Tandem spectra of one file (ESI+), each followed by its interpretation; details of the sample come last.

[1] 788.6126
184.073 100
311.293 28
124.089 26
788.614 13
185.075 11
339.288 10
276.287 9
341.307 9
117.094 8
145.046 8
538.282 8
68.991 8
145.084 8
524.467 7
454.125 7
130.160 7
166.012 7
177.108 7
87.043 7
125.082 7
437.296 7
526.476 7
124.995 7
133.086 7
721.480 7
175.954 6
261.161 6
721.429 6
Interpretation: Lipid: PC 36:1 (C44H86NO8P, [M+H]+). Observed at 9.4 min.
Assigned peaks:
87.043 = C4H7O2+
130.160 = C8H20N+
166.012 = C7H4NO4+
184.073 = C5H15NO4P+
311.293 = C20H39O2+
339.288 = C21H39O3+
524.467 = C32H62NO4+
788.614 = C44H87NO8P+ precursor

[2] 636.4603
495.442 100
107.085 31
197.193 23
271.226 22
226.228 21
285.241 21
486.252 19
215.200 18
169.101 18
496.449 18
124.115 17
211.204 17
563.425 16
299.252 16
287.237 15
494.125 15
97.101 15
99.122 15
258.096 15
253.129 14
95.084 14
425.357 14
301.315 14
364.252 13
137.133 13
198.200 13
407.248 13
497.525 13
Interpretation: Level 3: PE 28:0 | C33H66NO8P | [M+H]+. Observed at 8.2 min.
Assigned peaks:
95.084 = C7H11+
97.101 = C7H13+
107.085 = C8H11+
137.133 = C10H17+
169.101 = C13H13+
211.204 = C14H27O+
215.200 = C13H27O2+
271.226 = C16H31O3+
285.241 = C17H33O3+
287.237 = C20H31O+
495.442 = C31H59O4+ (C2H8NO4P lost)

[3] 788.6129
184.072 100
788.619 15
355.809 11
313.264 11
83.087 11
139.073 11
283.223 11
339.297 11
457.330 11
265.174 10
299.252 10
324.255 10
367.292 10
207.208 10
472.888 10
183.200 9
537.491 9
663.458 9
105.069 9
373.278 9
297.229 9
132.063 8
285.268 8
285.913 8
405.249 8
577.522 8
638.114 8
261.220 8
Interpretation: Fragments are those of a phosphatidylcholine. Mass fits PC 36:1, C44H86NO8P, as [M+H]+. Observed at 8.7 min.
Assigned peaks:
105.069 = C8H9+
184.072 = C5H15NO4P+
261.220 = C18H29O+
788.619 = C44H87NO8P+ precursor

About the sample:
Source given for the study: Homo sapiens
Instrument: maXis
Preparation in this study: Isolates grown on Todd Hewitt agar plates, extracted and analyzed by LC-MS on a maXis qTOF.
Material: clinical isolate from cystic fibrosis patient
Medium: Todd Hewitt agar
Data set: CF Strains Todd Hewitt Agar
